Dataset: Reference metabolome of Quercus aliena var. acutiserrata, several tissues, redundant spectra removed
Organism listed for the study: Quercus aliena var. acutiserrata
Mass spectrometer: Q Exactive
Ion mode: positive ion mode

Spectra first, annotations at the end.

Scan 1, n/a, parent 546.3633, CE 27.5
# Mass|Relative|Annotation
67.055|712|C5H7+
71.050|318|C4H7O+
79.055|349|C6H7+
81.034|389|C5H5O+
81.070|999|C6H9+
91.055|492|C7H7+
93.070|324|C7H9+
105.070|316|C8H9+
211.133|371|C12H19O3+
285.169|341|C15H25O5+
435.273|315|C25H39O6+
453.284|895|C25H41O7+ (loss of C3H11NO2)
479.299|317|
511.327|409|C28H47O8+ (loss of H2O + NH3)
Scan 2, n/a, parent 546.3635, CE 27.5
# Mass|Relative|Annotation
67.055|433|C5H7+
79.055|276|C6H7+
81.034|558|C5H5O+
81.070|502|C6H9+
83.086|211|C6H11+
91.055|216|C7H7+
93.070|407|C7H9+
95.049|189|C6H7O+
105.070|191|C8H9+
107.086|231|C8H11+
149.132|162|C11H17+
267.159|624|C15H23O4+
269.174|633|C15H25O4+
461.289|999|C27H41O6+ (loss of CH11NO3)
Scan 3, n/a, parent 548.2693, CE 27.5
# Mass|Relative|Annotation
55.019|32|
70.066|45|C4H8N+
85.029|22|
93.070|26|
98.060|97|C5H8NO+
116.071|999|C5H10NO2+
121.065|24|
147.117|26|
217.122|28|
235.132|37|
253.143|48|C14H21O4+
278.123|48|
530.261|30|
548.270|124|C25H42NO12+ (precursor)
Scan 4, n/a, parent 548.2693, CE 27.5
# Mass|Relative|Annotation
55.019|32|
70.066|45|C4H8N+
85.029|22|
93.070|26|
98.060|97|C5H8NO+
116.071|999|C5H10NO2+
121.065|24|
147.117|26|
217.122|28|
235.132|37|
253.143|48|C14H21O4+
278.123|48|
530.261|30|
548.270|124|C25H42NO12+ (precursor)
Scan 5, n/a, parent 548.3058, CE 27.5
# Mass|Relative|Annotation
81.070|874|C6H9+
85.029|307|C4H5O2+
93.070|965|C7H9+
95.086|535|C7H11+
105.070|450|C8H9+
107.086|490|C8H11+
109.101|444|C8H13+
121.101|407|C9H13+
123.117|441|C9H15+
133.101|355|C10H13+
145.101|527|C11H13+
151.112|303|C10H15O+
201.164|657|C15H21+
219.174|999|C15H23O+
Scan 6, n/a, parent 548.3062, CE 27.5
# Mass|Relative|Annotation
57.034|403|C3H5O+
69.034|525|C4H5O+
73.029|564|C3H5O2+
81.070|789|C6H9+
85.029|954|C4H5O2+
95.086|617|C7H11+
97.029|698|C5H5O2+
109.101|574|C8H13+
115.039|440|C5H7O3+
133.049|498|C5H9O4+
135.117|410|C10H15+
145.049|416|C6H9O4+
191.179|999|C14H23+
219.174|525|C15H23O+
Scan 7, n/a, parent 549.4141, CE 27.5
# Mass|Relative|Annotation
55.055|205|C4H7+
67.055|298|C5H7+
69.071|249|C5H9+
79.055|155|C6H7+
81.034|269|C5H5O+
81.070|360|C6H9+
83.086|226|C6H11+
91.055|150|C7H7+
93.070|161|C7H9+
95.086|267|C7H11+
109.101|162|C8H13+
193.122|230|C12H17O2+
211.132|323|C12H19O3+
549.414|999|C33H57O6+ (precursor)
Scan 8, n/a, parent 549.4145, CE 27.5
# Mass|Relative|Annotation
55.055|237|C4H7+
67.055|310|C5H7+
69.071|243|C5H9+
79.055|157|C6H7+
81.034|269|C5H5O+
81.070|328|C6H9+
83.086|252|C6H11+
85.029|143|C4H5O2+
91.055|156|C7H7+
93.070|172|C7H9+
95.086|251|C7H11+
193.122|241|C12H17O2+
211.133|334|C12H19O3+
549.415|999|C33H57O6+ (precursor)
Scan 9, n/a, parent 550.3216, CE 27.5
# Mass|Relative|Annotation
81.070|170|C6H9+
85.029|123|C4H5O2+
93.070|110|C7H9+
95.086|201|C7H11+
97.029|74|C5H5O2+
105.070|97|C8H9+
107.086|180|C8H11+
109.101|139|C8H13+
119.086|77|C9H11+
121.101|128|C9H13+
133.101|75|C10H13+
147.117|146|C11H15+
203.179|999|C15H23+
221.190|109|C15H25O+
Scan 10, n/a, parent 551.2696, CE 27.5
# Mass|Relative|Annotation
81.070|618|C6H9+
93.070|632|C7H9+
105.070|549|C8H9+
107.086|599|C8H11+
119.086|383|C9H11+
121.065|666|C8H9O+
137.060|575|C8H9O2+
147.117|811|C11H15+
167.070|455|C9H11O3+
175.111|353|C12H15O+
217.122|722|C14H17O2+
235.132|999|C14H19O3+
253.143|881|C14H21O4+
371.148|471|
Scan 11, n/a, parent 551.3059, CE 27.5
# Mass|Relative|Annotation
69.071|186|C5H9+
81.070|336|C6H9+
93.070|155|C7H9+
95.086|350|C7H11+
105.070|142|C8H9+
107.086|200|C8H11+
109.101|390|C8H13+
121.101|131|C9H13+
123.117|170|C9H15+
133.101|135|C10H13+
147.117|159|C11H15+
167.070|136|C9H11O3+
203.179|471|C15H23+
221.190|999|C15H25O+
Scan 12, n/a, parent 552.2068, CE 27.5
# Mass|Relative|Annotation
85.029|92|C4H5O2+
115.054|101|C9H7+
137.060|999|C8H9O2+
143.049|135|C10H7O+
159.044|97|C10H7O2+
160.052|255|C10H8O2+•
175.075|489|C11H11O2+
187.039|159|C11H7O3+
187.075|156|C12H11O2+
201.054|111|
219.065|460|C12H11O4+
231.065|123|C13H11O4+
249.075|254|C13H13O5+
355.117|97|C20H19O6+
Scan 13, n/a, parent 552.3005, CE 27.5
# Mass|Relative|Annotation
81.070|415|C6H9+
93.070|519|C7H9+
95.086|278|C7H11+
105.070|327|C8H9+
107.086|314|C8H11+
109.029|289|C6H5O2+
121.065|415|C8H9O+
127.039|334|C6H7O3+
137.060|752|C8H9O2+
147.117|444|C11H15+
193.122|252|C12H17O2+
217.122|515|C14H17O2+
235.133|708|C14H19O3+
253.143|999|C14H21O4+
Scan 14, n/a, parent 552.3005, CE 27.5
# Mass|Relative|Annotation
81.070|415|C6H9+
93.070|519|C7H9+
95.086|278|C7H11+
105.070|327|C8H9+
107.086|314|C8H11+
109.029|289|C6H5O2+
121.065|415|C8H9O+
127.039|334|C6H7O3+
137.060|752|C8H9O2+
147.117|444|C11H15+
193.122|252|C12H17O2+
217.122|515|C14H17O2+
235.133|708|C14H19O3+
253.143|999|C14H21O4+
Scan 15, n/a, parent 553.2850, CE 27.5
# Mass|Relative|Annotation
81.070|406|C6H9+
93.070|487|C7H9+
105.070|315|C8H9+
107.086|322|C8H11+
109.029|372|C6H5O2+
121.065|482|C8H9O+
127.039|434|C6H7O3+
137.060|315|C8H9O2+
147.117|444|C11H15+
151.039|537|C8H7O3+
193.122|324|C12H17O2+
217.122|619|C14H17O2+
235.133|881|C14H19O3+
253.143|999|C14H21O4+
Scan 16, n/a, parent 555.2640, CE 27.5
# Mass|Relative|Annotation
81.070|221|C6H9+
93.070|349|C7H9+
97.065|190|C6H9O+
105.070|203|C8H9+
107.086|222|C8H11+
109.029|307|C6H5O2+
121.065|450|C8H9O+
127.039|297|C6H7O3+
147.117|381|C11H15+
175.112|283|C12H15O+
193.122|242|C12H17O2+
217.122|609|C14H17O2+
235.133|799|C14H19O3+
253.143|999|C14H21O4+
Scan 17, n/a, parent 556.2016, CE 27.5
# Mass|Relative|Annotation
55.019|39|
57.034|71|C3H5O+
69.034|93|C4H5O+
73.029|101|C3H5O2+
85.029|206|C4H5O2+
91.055|999|C7H7+
97.029|165|C5H5O2+
115.039|75|C5H7O3+
127.039|62|C6H7O3+
133.049|108|C5H9O4+
137.060|47|C8H9O2+
145.049|86|C6H9O4+
167.070|45|C9H11O3+
245.081|116|C14H13O4+
Scan 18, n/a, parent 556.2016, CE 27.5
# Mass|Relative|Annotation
55.019|39|
57.034|71|C3H5O+
69.034|93|C4H5O+
73.029|101|C3H5O2+
85.029|206|C4H5O2+
91.055|999|C7H7+
97.029|165|C5H5O2+
115.039|75|C5H7O3+
127.039|62|C6H7O3+
133.049|108|C5H9O4+
137.060|47|C8H9O2+
145.049|86|C6H9O4+
167.070|45|C9H11O3+
245.081|116|C14H13O4+
Scan 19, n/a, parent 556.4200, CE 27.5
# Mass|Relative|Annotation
57.071|415|C4H9+
71.086|292|C5H11+
81.070|279|C6H9+
93.070|258|C7H9+
95.086|496|C7H11+
135.117|393|C10H15+
145.101|236|C11H13+
163.112|490|C11H15O+
227.128|646|C12H19O4+
283.154|797|C15H23O5+
283.262|435|
300.289|234|C18H38NO2+
313.273|999|C19H37O3+
521.383|816|C31H53O6+ (loss of H2O + NH3)
Scan 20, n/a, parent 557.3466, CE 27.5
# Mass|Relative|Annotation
55.055|287|C4H7+
67.055|476|C5H7+
69.071|316|C5H9+
79.055|436|C6H7+
81.070|576|C6H9+
91.055|584|C7H7+
93.070|501|C7H9+
95.086|370|C7H11+
105.070|654|C8H9+
119.086|384|C9H11+
133.101|365|C10H13+
145.101|254|C11H13+
275.200|773|C18H27O2+
557.347|999|C33H49O7+ (precursor)

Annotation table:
1 (546.3633): Likely formula C28H48O9 ([M+NH4]+, ion C28H52NO9+). Estimated probability 0.98.
2 (546.3635): Likely formula C28H48O9 ([M+NH4]+, ion C28H52NO9+). Class: Fatty Acyls.
3 (548.2693): The ion is C25H42NO12+.
4 (548.2693): The ion is C25H42NO12+.
5 (548.3058): Likely formula C26H42O11 ([M+NH4]+, ion C26H46NO11+).
6 (548.3062): Likely formula C26H42O11 ([M+NH4]+, ion C26H46NO11+). Class: Prenol lipids. Estimated probability 0.99.
7 (549.4141): The ion is C33H57O6+. Class: Glycerolipids. Estimated probability 0.98.
8 (549.4145): The ion is C33H57O6+. Class: Glycerolipids. Estimated probability 0.98.
9 (550.3216): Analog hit: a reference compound | CC(O)C=CC1C(C)CC(OC2OC(COC3OCC(O)(CO)C3O)C(O)C(O)C2O)CC1(C)C | [M+NH4]+ | delta +26.0157 | +C2H2. (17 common, 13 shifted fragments) So [M+NH4]+ of C26H44O11. The scaffold is a hypothesis.
10 (551.2696): Likely formula C25H42O13 ([M+H]+, ion C25H43O13+).
11 (551.3059): Likely formula C26H46O12 ([M+H]+, ion C26H47O12+).
12 (552.2068): Likely formula C26H30O12 ([M+NH4]+, ion C26H34NO12+). Class: Lignan glycosides.
Ranked candidates for C26H30O12 [M+NH4]+: 18% COc1cc(C2OC(=O)C3C(c4ccc(OC5OC(CO)C(O)C(O)C5O)c(OC)c4)OCC23)ccc1O | 3% COc1cc(C2OCC3C(c4ccc(OC5OC(CO)C(O)C(O)C5O)c(OC)c4)OC(=O)C23)ccc1O (in silico) | 79% none of these
13 (552.3005): Likely formula C25H42O12 ([M+NH4]+, ion C25H46NO12+).
14 (552.3005): Likely formula C25H42O12 ([M+NH4]+, ion C25H46NO12+).
15 (553.2850): Formula only (level 4): C25H44O13, [M+H]+.
16 (555.2640): Formula C24H42O14 ([M+H]+), rings plus double bonds: 4. No structure assigned.
17 (556.2016): Likely formula C25H30O13 ([M+NH4]+, ion C25H34NO13+).
Ranked candidates for C25H30O13 [M+NH4]+: 8% O=C(OCc1ccccc1)c1cc(O)ccc1OC1OC(COC2OCC(O)C(O)C2O)C(O)C(O)C1O (in silico) | 5% O=C(OCc1ccccc1)c1c(O)cccc1OC1OC(COC2OCC(O)C(O)C2O)C(O)C(O)C1O (in silico) | 4% O=C(OCc1ccccc1)c1ccc(OC2OC(COC3OCC(O)C(O)C3O)C(O)C(O)C2O)cc1O | 83% none of these
18 (556.2016): Likely formula C25H30O13 ([M+NH4]+, ion C25H34NO13+).
Ranked candidates for C25H30O13 [M+NH4]+: 8% O=C(OCc1ccccc1)c1cc(O)ccc1OC1OC(COC2OCC(O)C(O)C2O)C(O)C(O)C1O (in silico) | 5% O=C(OCc1ccccc1)c1c(O)cccc1OC1OC(COC2OCC(O)C(O)C2O)C(O)C(O)C1O (in silico) | 4% O=C(OCc1ccccc1)c1ccc(OC2OC(COC3OCC(O)C(O)C3O)C(O)C(O)C2O)cc1O | 83% none of these
19 (556.4200): The ion is C31H58NO7+. Class: Glycerolipids.
20 (557.3466): The ion is C33H49O7+. Estimated probability 0.97.
